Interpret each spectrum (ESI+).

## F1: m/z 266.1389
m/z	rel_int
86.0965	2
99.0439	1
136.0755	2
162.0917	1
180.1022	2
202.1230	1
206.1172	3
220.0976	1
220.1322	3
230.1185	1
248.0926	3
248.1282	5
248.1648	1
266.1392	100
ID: The ion is C14H20NO4+. Eluted at 1.2 min.
Assigned peaks: 266.1392 = C14H20NO4+ precursor; 248.1282 = C14H18NO3+ (loss of H2O); 230.1185 = C14H16NO2+ (loss of 2 H2O); 220.0976 = C12H14NO3+ (loss of C2H6O); 206.1172 = C12H16NO2+ (loss of C2H4O2); 202.1230 = C13H16NO+ (loss of CH2O2 + H2O); 180.1022 = C10H14NO2+ (loss of C4H6O2); 162.0917 = C10H12NO+; 136.0755 = C8H10NO+; 99.0439 = C5H7O2+; 86.0965 = C5H12N+

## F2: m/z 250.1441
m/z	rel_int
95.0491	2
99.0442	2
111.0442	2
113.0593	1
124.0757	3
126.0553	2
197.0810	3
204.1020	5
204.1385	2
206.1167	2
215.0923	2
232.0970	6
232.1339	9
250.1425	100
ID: The ion is C14H20NO3+. Eluted at 1.3 min.
Assigned peaks: 250.1425 = C14H20NO3+ precursor; 232.1339 = C14H18NO2+ (loss of H2O); 206.1167 = C12H16NO2+ (loss of C2H4O); 204.1385 = C13H18NO+ (loss of CH2O2); 204.1020 = C12H14NO2+ (loss of C2H6O); 126.0553 = C6H8NO2+; 124.0757 = C7H10NO+; 113.0593 = C6H9O2+; 111.0442 = C6H7O2+; 99.0442 = C5H7O2+; 95.0491 = C6H7O+

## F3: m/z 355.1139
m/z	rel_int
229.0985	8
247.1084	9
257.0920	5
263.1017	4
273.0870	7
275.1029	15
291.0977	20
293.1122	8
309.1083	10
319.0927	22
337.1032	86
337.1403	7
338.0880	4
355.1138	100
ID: C15H19N2O8+; most likely C15H18N2O8 as [M+H]+. No structure assigned. Eluted at 1.0 min.
Ranked candidates for C15H18N2O8 [M+H]+: O=C(O)CCCC(NC=CC1=CC(C(=O)O)=NC(C(=O)O)C1)C(=O)O (in silico): 0.08; Nc1c(CC(=O)O)c(N)c(CC(=O)O)c(CC(=O)O)c1CCC(=O)O: 0.04; Nc1c(CCC(=O)O)c(CC(=O)O)c(N)c(CC(=O)O)c1CC(=O)O: 0.03; other: 0.85
Assigned peaks: 355.1138 = C15H19N2O8+ precursor; 338.0880 = C15H16NO8+ (loss of NH3); 337.1032 = C15H17N2O7+ (loss of H2O); 319.0927 = C15H15N2O6+ (loss of 2 H2O); 309.1083 = C14H17N2O6+ (loss of CH2O2); 291.0977 = C14H15N2O5+ (loss of CH2O2 + H2O); 275.1029 = C14H15N2O4+ (loss of CH4O4); 273.0870 = C14H13N2O4+ (loss of CH6O4); 257.0920 = C14H13N2O3+ (loss of CH6O5); 247.1084 = C13H15N2O3+

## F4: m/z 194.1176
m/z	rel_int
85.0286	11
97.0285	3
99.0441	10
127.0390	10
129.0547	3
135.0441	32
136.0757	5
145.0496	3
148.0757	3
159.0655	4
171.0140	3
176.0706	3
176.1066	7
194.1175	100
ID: The ion is C11H16NO2+. Eluted at 1.0 min.
Assigned peaks: 194.1175 = C11H16NO2+ precursor; 176.1066 = C11H14NO+ (loss of H2O); 148.0757 = C9H10NO+ (loss of C2H6O); 136.0757 = C8H10NO+ (loss of C3H6O); 135.0441 = C8H7O2+ (loss of C3H9N); 99.0441 = C5H7O2+ (loss of C6H9N); 97.0285 = C5H5O2+ (loss of C6H11N); 85.0286 = C4H5O2+

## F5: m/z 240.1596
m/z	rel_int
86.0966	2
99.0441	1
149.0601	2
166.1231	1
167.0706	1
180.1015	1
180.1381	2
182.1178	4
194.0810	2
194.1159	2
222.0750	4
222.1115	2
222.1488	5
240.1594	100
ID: The ion is C13H22NO3+. Eluted at 1.1 min.
Assigned peaks: 240.1594 = C13H22NO3+ precursor; 222.1488 = C13H20NO2+ (loss of H2O); 182.1178 = C10H16NO2+ (loss of C3H6O); 180.1381 = C11H18NO+ (loss of C2H4O2); 180.1015 = C10H14NO2+ (loss of C3H8O); 167.0706 = C9H11O3+ (loss of C4H11N); 166.1231 = C10H16NO+ (loss of C3H6O2); 99.0441 = C5H7O2+; 86.0966 = C5H12N+

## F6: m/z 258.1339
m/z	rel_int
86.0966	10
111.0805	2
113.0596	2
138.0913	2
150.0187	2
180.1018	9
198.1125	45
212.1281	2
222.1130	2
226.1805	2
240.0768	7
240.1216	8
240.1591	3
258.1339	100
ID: The ion is C12H20NO5+. Eluted at 1.0 min.
Assigned peaks: 258.1339 = C12H20NO5+ precursor; 222.1130 = C12H16NO3+ (loss of 2 H2O); 212.1281 = C11H18NO3+ (loss of CH2O2); 198.1125 = C10H16NO3+ (loss of C2H4O2); 180.1018 = C10H14NO2+ (loss of C2H6O3); 138.0913 = C8H12NO+; 113.0596 = C6H9O2+; 111.0805 = C7H11O+; 86.0966 = C5H12N+

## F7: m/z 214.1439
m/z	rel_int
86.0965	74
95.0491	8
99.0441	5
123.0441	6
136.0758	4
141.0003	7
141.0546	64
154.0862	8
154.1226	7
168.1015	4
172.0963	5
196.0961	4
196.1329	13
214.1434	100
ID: The ion is C11H20NO3+. Eluted at 1.1 min.
Assigned peaks: 214.1434 = C11H20NO3+ precursor; 196.1329 = C11H18NO2+ (loss of H2O); 172.0963 = C8H14NO3+ (loss of C3H6); 168.1015 = C9H14NO2+ (loss of C2H6O); 154.1226 = C9H16NO+ (loss of C2H4O2); 154.0862 = C8H12NO2+ (loss of C3H8O); 141.0546 = C7H9O3+ (loss of C4H11N); 136.0758 = C8H10NO+ (loss of C3H10O2); 99.0441 = C5H7O2+; 95.0491 = C6H7O+; 86.0965 = C5H12N+

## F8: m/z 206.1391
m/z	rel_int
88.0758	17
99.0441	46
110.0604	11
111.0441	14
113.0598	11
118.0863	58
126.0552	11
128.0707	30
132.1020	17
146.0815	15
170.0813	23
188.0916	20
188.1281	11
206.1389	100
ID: The ion is C9H20NO4+. Eluted at 0.9 min.
Assigned peaks: 206.1389 = C9H20NO4+ precursor; 188.1281 = C9H18NO3+ (loss of H2O); 146.0815 = C6H12NO3+ (loss of C3H8O); 132.1020 = C6H14NO2+ (loss of C3H6O2); 128.0707 = C6H10NO2+ (loss of C3H10O2); 126.0552 = C6H8NO2+ (loss of C3H12O2); 118.0863 = C5H12NO2+ (loss of C4H8O2); 113.0598 = C6H9O2+ (loss of C3H11NO2); 111.0441 = C6H7O2+ (loss of C3H13NO2); 110.0604 = C6H8NO+ (loss of C3H12O3); 99.0441 = C5H7O2+; 88.0758 = C4H10NO+

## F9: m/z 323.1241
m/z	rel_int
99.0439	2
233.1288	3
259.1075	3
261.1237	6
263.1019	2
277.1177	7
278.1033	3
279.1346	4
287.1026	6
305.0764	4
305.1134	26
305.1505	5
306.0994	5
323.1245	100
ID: The ion is C15H19N2O6+. Eluted at 1.2 min.
Assigned peaks: 323.1245 = C15H19N2O6+ precursor; 305.1134 = C15H17N2O5+ (loss of H2O); 287.1026 = C15H15N2O4+ (loss of 2 H2O); 279.1346 = C14H19N2O4+ (loss of CO2); 278.1033 = C14H16NO5+ (loss of CH3NO); 277.1177 = C14H17N2O4+ (loss of CH2O2); 263.1019 = C13H15N2O4+ (loss of C2H4O2); 261.1237 = C14H17N2O3+ (loss of CH2O3); 259.1075 = C14H15N2O3+ (loss of CH2O2 + H2O); 233.1288 = C13H17N2O2+ (loss of C2H2O4); 99.0439 = C5H7O2+

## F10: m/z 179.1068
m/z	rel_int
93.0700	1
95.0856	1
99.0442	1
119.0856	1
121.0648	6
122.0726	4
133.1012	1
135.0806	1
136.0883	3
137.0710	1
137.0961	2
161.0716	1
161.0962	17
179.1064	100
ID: C11H15O2+; most likely C11H14O2 as [M+H]+. No structure assigned. Eluted at 1.0 min.
Assigned peaks: 179.1064 = C11H15O2+ precursor; 161.0962 = C11H13O+ (loss of H2O); 137.0961 = C9H13O+ (loss of C2H2O); 136.0883 = C9H12O+•; 122.0726 = C8H10O+•; 121.0648 = C8H9O+ (loss of C3H6O); 119.0856 = C9H11+ (loss of C2H4O2); 99.0442 = C5H7O2+ (loss of C6H8); 95.0856 = C7H11+ (loss of C4H4O2); 93.0700 = C7H9+ (loss of C4H6O2)

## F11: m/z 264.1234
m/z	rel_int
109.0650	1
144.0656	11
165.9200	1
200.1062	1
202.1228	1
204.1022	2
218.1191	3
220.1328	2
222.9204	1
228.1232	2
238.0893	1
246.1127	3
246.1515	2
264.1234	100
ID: The ion is C14H18NO4+. Eluted at 0.8 min.
Ranked candidates for C14H17NO4 [M+H]+: 2-morpholin-4-yl-4-oxo-4-phenylbutanoic acid, O=C(CC(C(=O)O)N1CCOCC1)c1ccccc1: 0.36; other: 0.64
Assigned peaks: 264.1234 = C14H18NO4+ precursor; 246.1127 = C14H16NO3+ (loss of H2O); 220.1328 = C13H18NO2+ (loss of CO2); 204.1022 = C12H14NO2+ (loss of C2H4O2); 202.1228 = C13H16NO+ (loss of CH2O3); 200.1062 = C13H14NO+ (loss of CH2O2 + H2O); 144.0656 = C6H10NO3+; 109.0650 = C7H9O+

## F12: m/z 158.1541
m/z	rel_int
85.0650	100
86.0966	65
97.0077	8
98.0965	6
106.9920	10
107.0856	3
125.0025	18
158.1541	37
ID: C9H20NO+; most likely C9H19NO as [M+H]+. No structure assigned. Eluted at 1.1 min.
Ranked candidates for C9H19NO [M+H]+: 5-(diethylamino)pentan-2-one, CCN(CC)CCCC(C)=O: 0.24; other: 0.76
Assigned peaks: 158.1541 = C9H20NO+ precursor; 98.0965 = C6H12N+ (loss of C3H8O); 86.0966 = C5H12N+ (loss of C4H8O); 85.0650 = C5H9O+ (loss of C4H11N)

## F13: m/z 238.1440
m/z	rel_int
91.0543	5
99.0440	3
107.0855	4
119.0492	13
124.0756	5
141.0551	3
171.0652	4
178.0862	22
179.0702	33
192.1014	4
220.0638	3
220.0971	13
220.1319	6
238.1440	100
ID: The ion is C13H20NO3+. Eluted at 1.2 min.
Assigned peaks: 238.1440 = C13H20NO3+ precursor; 192.1014 = C11H14NO2+ (loss of C2H6O); 179.0702 = C10H11O3+ (loss of C3H9N); 178.0862 = C10H12NO2+ (loss of C3H8O); 141.0551 = C7H9O3+ (loss of C6H11N); 124.0756 = C7H10NO+; 119.0492 = C8H7O+; 107.0855 = C8H11+; 99.0440 = C5H7O2+; 91.0543 = C7H7+

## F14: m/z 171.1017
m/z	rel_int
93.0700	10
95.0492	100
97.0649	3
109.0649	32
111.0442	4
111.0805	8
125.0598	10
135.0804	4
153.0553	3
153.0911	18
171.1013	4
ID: The ion is C9H15O3+. Eluted at 1.3 min.
Assigned peaks: 171.1013 = C9H15O3+ precursor; 153.0911 = C9H13O2+ (loss of H2O); 125.0598 = C7H9O2+ (loss of C2H6O); 111.0805 = C7H11O+ (loss of C2H4O2); 111.0442 = C6H7O2+ (loss of C3H8O); 109.0649 = C7H9O+ (loss of C2H6O2); 95.0492 = C6H7O+ (loss of C3H8O2); 93.0700 = C7H9+ (loss of C2H6O3)

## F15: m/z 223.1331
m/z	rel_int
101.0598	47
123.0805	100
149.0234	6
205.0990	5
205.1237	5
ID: C13H19O3+; most likely C13H18O3 as [M+H]+. No structure assigned. Eluted at 1.3 min.
Assigned peaks: 101.0598 = C5H9O2+

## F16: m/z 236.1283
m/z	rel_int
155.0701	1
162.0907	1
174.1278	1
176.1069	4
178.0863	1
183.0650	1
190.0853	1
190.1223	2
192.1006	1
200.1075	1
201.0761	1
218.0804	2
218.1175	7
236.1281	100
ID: The ion is C13H18NO3+. Eluted at 1.1 min.
Ranked candidates for C13H17NO3 [M+H]+: Virosine B, O=C1C=C2CC3C(O)CC2(O1)C1CCCCN31: 0.16; O=C1C=C2CC(O)C3CC2(O1)C1CCCCN31: 0.04; O=C1C=C2C(O)CC3CC2(O1)C1CCCCN31: 0.03; other: 0.77
Assigned peaks: 236.1281 = C13H18NO3+ precursor; 218.1175 = C13H16NO2+ (loss of H2O); 200.1075 = C13H14NO+ (loss of 2 H2O); 190.1223 = C12H16NO+ (loss of CH2O2); 178.0863 = C10H12NO2+ (loss of C3H6O); 176.1069 = C11H14NO+ (loss of C2H4O2); 174.1278 = C12H16N+ (loss of CH2O3); 162.0907 = C10H12NO+ (loss of C3H6O2); 155.0701 = C8H11O3+ (loss of C5H7N)

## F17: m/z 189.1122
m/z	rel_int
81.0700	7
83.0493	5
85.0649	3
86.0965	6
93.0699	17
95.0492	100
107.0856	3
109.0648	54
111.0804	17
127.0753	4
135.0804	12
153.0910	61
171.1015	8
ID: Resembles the [M+H]+ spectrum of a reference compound (CC=CC(CC(=O)O)CC(=O)O, m/z 173.0808); the precursor differs by +CH4. Formula C9H16O4, [M+H]+. The scaffold is a hypothesis. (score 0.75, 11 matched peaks). Eluted at 1.1 min.
Assigned peaks: 171.1015 = C9H15O3+ (loss of H2O); 153.0910 = C9H13O2+ (loss of 2 H2O); 127.0753 = C7H11O2+ (loss of C2H6O2); 111.0804 = C7H11O+ (loss of C2H6O3); 109.0648 = C7H9O+ (loss of C2H8O3); 107.0856 = C8H11+ (loss of CH6O4); 95.0492 = C6H7O+ (loss of C3H10O3); 93.0699 = C7H9+ (loss of C2H8O4); 85.0649 = C5H9O+; 81.0700 = C6H9+

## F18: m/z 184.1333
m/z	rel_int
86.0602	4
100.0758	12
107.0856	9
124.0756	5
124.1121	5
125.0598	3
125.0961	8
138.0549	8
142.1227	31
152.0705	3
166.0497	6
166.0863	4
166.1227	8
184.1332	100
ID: The ion is C10H18NO2+. Eluted at 1.1 min.
Assigned peaks: 184.1332 = C10H18NO2+ precursor; 166.1227 = C10H16NO+ (loss of H2O); 142.1227 = C8H16NO+ (loss of C2H2O); 125.0961 = C8H13O+ (loss of C2H5NO); 125.0598 = C7H9O2+ (loss of C3H9N); 124.1121 = C8H14N+ (loss of C2H4O2); 124.0756 = C7H10NO+ (loss of C3H8O); 107.0856 = C8H11+ (loss of C2H7NO2); 100.0758 = C5H10NO+ (loss of C5H8O); 86.0602 = C4H8NO+ (loss of C6H10O)

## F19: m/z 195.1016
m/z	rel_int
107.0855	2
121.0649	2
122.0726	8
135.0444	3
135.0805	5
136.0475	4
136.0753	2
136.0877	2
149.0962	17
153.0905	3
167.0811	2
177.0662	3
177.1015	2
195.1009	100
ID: C11H15O3+; most likely C11H14O3 as [M+H]+. No structure assigned. Eluted at 1.0 min.
Ranked candidates for C11H14O3 [M+H]+: Anisyl propionate, CCC(=O)OCc1ccc(OC)cc1: 0.15; other: 0.85
Assigned peaks: 195.1009 = C11H15O3+ precursor; 153.0905 = C9H13O2+ (loss of C2H2O); 136.0877 = C9H12O+•; 135.0444 = C8H7O2+ (loss of C3H8O); 122.0726 = C8H10O+•; 121.0649 = C8H9O+ (loss of C3H6O2); 107.0855 = C8H11+ (loss of C3H4O3)

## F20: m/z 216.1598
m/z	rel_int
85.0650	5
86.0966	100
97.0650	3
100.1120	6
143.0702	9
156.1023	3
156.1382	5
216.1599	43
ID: C11H22NO3+; most likely C11H21NO3 as [M+H]+. No structure assigned. Eluted at 0.7 min.
Ranked candidates for C11H21NO3 [M+H]+: CC(=O)CC(C)NC(CC(C)C)C(=O)O: 0.08; Ethyl 3-(N-butylacetamido)propionate, CCCCN(CCC(=O)OCC)C(C)=O: 0.05; 4-methyl-2-(pentanoylamino)pentanoic acid, CCCCC(=O)NC(CC(C)C)C(=O)O (in silico): 0.03; other: 0.84
Assigned peaks: 216.1599 = C11H22NO3+ precursor; 156.1382 = C9H18NO+ (loss of C2H4O2); 143.0702 = C7H11O3+ (loss of C4H11N); 100.1120 = C6H14N+; 86.0966 = C5H12N+; 85.0650 = C5H9O+

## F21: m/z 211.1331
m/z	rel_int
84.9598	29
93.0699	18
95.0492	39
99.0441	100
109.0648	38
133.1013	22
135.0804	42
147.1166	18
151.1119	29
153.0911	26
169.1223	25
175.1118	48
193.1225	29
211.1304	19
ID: The ion is C12H19O3+. Eluted at 0.6 min.
Assigned peaks: 211.1304 = C12H19O3+ precursor; 193.1225 = C12H17O2+ (loss of H2O); 175.1118 = C12H15O+ (loss of 2 H2O); 169.1223 = C10H17O2+ (loss of C2H2O); 153.0911 = C9H13O2+ (loss of C3H6O); 151.1119 = C10H15O+ (loss of C2H4O2); 147.1166 = C11H15+ (loss of CH2O2 + H2O); 109.0648 = C7H9O+; 99.0441 = C5H7O2+; 95.0492 = C6H7O+; 93.0699 = C7H9+

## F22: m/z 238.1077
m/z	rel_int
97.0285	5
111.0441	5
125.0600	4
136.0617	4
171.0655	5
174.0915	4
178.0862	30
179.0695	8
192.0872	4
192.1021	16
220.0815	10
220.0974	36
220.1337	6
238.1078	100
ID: The ion is C12H16NO4+. Eluted at 1.0 min.
Assigned peaks: 238.1078 = C12H16NO4+ precursor; 220.0974 = C12H14NO3+ (loss of H2O); 192.1021 = C11H14NO2+ (loss of CH2O2); 179.0695 = C10H11O3+ (loss of C2H5NO); 178.0862 = C10H12NO2+ (loss of C2H4O2); 174.0915 = C11H12NO+ (loss of CH2O2 + H2O); 171.0655 = C8H11O4+ (loss of C4H5N); 125.0600 = C7H9O2+; 111.0441 = C6H7O2+; 97.0285 = C5H5O2+

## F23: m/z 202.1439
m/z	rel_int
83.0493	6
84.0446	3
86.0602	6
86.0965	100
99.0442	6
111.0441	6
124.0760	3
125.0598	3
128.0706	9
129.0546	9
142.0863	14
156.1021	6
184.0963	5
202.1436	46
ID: The ion is C10H20NO3+. Likely class: Carboxylic acids and derivatives. Eluted at 1.0 min.
Assigned peaks: 202.1436 = C10H20NO3+ precursor; 156.1021 = C8H14NO2+ (loss of C2H6O); 142.0863 = C7H12NO2+ (loss of C3H8O); 129.0546 = C6H9O3+ (loss of C4H11N); 128.0706 = C6H10NO2+ (loss of C4H10O); 111.0441 = C6H7O2+ (loss of C4H13NO); 99.0442 = C5H7O2+; 86.0965 = C5H12N+; 86.0602 = C4H8NO+; 83.0493 = C5H7O+

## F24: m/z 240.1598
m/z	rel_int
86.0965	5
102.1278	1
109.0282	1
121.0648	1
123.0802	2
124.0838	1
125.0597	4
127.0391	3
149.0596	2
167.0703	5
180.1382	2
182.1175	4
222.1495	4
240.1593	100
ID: The ion is C13H22NO3+. Eluted at 0.7 min.
Assigned peaks: 240.1593 = C13H22NO3+ precursor; 222.1495 = C13H20NO2+ (loss of H2O); 182.1175 = C10H16NO2+ (loss of C3H6O); 180.1382 = C11H18NO+ (loss of C2H4O2); 167.0703 = C9H11O3+ (loss of C4H11N); 127.0391 = C6H7O3+; 125.0597 = C7H9O2+; 121.0648 = C8H9O+; 109.0282 = C6H5O2+; 102.1278 = C6H16N+; 86.0965 = C5H12N+

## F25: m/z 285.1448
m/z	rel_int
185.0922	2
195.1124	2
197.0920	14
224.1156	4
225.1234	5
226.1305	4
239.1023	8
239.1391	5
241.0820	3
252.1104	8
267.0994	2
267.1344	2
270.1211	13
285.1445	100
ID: C13H20N2O5, [M+H]+: Palythene or an isomer (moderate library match). C1C(NC=CC)=C(OC)C(=NCC(=O)O)CC1(O)CO Could also be CCC=NC1=C(OC)C(=NCC(=O)O)CC(O)(CO)C1. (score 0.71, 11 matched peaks). Eluted at 0.9 min.
Assigned peaks: 285.1445 = C13H21N2O5+ precursor; 270.1211 = C12H18N2O5+•; 267.1344 = C13H19N2O4+ (loss of H2O); 241.0820 = C10H13N2O5+ (loss of C3H8); 239.1023 = C11H15N2O4+ (loss of C2H6O); 226.1305 = C11H18N2O3+•; 224.1156 = C11H16N2O3+•; 197.0920 = C9H13N2O3+ (loss of C4H8O2); 195.1124 = C10H15N2O2+ (loss of C3H6O3)

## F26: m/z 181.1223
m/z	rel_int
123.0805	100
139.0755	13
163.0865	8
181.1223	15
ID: The ion is C11H17O2+. Eluted at 1.1 min.
Assigned peaks: 181.1223 = C11H17O2+ precursor; 139.0755 = C8H11O2+ (loss of C3H6)

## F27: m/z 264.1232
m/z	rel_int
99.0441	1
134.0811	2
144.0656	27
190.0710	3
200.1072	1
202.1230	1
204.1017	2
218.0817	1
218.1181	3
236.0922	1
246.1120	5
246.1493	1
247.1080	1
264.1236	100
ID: The ion is C14H18NO4+. Eluted at 1.1 min.
Assigned peaks: 264.1236 = C14H18NO4+ precursor; 246.1120 = C14H16NO3+ (loss of H2O); 218.1181 = C13H16NO2+ (loss of CH2O2); 204.1017 = C12H14NO2+ (loss of C2H4O2); 202.1230 = C13H16NO+ (loss of CH2O3); 200.1072 = C13H14NO+ (loss of CH2O2 + H2O); 144.0656 = C6H10NO3+; 134.0811 = C5H12NO3+; 99.0441 = C5H7O2+

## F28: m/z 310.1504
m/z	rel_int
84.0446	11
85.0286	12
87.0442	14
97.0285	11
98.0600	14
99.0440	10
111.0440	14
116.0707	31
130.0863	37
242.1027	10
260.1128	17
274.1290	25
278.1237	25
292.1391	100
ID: C12H24NO8+; most likely C12H23NO8 as [M+H]+. No structure assigned. Eluted at 0.9 min.
Assigned peaks: 292.1391 = C12H22NO7+ (loss of H2O); 278.1237 = C11H20NO7+ (loss of CH4O); 274.1290 = C12H20NO6+ (loss of 2 H2O); 260.1128 = C11H18NO6+ (loss of CH6O2); 242.1027 = C11H16NO5+ (loss of CH8O3); 130.0863 = C6H12NO2+; 116.0707 = C5H10NO2+; 111.0440 = C6H7O2+; 99.0440 = C5H7O2+; 98.0600 = C5H8NO+; 97.0285 = C5H5O2+; 87.0442 = C4H7O2+; 85.0286 = C4H5O2+; 84.0446 = C4H6NO+

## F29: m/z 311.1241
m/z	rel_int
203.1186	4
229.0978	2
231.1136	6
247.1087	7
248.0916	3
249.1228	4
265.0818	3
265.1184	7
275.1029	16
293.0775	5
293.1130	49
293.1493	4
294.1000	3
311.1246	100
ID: C14H19N2O6+; most likely C14H18N2O6 as [M+H]+. No structure assigned. Eluted at 1.1 min.
Ranked candidates for C14H18N2O6 [M+H]+: O=C(O)CCCNC1=CC(=O)C(NCCCC(=O)O)=CC1=O: 0.14; O=C(O)CCCCNC=CC1=CC(C(=O)O)=NC(C(=O)O)C1 (in silico): 0.06; other: 0.80
Assigned peaks: 311.1246 = C14H19N2O6+ precursor; 293.1130 = C14H17N2O5+ (loss of H2O); 275.1029 = C14H15N2O4+ (loss of 2 H2O); 265.1184 = C13H17N2O4+ (loss of CH2O2); 265.0818 = C12H13N2O5+ (loss of C2H6O); 249.1228 = C13H17N2O3+ (loss of CH2O3); 248.0916 = C13H14NO4+ (loss of CH5NO2); 247.1087 = C13H15N2O3+ (loss of CH2O2 + H2O); 231.1136 = C13H15N2O2+ (loss of CH4O4); 229.0978 = C13H13N2O2+ (loss of CH6O4); 203.1186 = C12H15N2O+

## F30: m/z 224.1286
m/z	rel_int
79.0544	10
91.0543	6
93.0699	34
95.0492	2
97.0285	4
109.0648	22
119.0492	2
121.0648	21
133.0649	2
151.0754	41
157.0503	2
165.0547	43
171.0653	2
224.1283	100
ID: The ion is C12H18NO3+. Eluted at 0.8 min.
Assigned peaks: 224.1283 = C12H18NO3+ precursor; 165.0547 = C9H9O3+ (loss of C3H9N); 151.0754 = C9H11O2+ (loss of C3H7NO); 133.0649 = C9H9O+ (loss of C3H9NO2); 121.0648 = C8H9O+; 109.0648 = C7H9O+; 97.0285 = C5H5O2+; 95.0492 = C6H7O+; 93.0699 = C7H9+; 91.0543 = C7H7+; 79.0544 = C6H7+

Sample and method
Source given for the study: environmental samples
Acquired on: Q Exactive
Preparation in this study: DOM solid-phase extracted on PPL cartridges, eluted with methanol; LC-MS on Q Exactive.
Extract: PPL solid-phase extraction, methanol
Material: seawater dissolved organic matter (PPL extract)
Setting: water depth 12 m
Title: DOM - Patagonia Fjord
Tags: DOM, non-targted metabolomics, Sea water, Patagonia
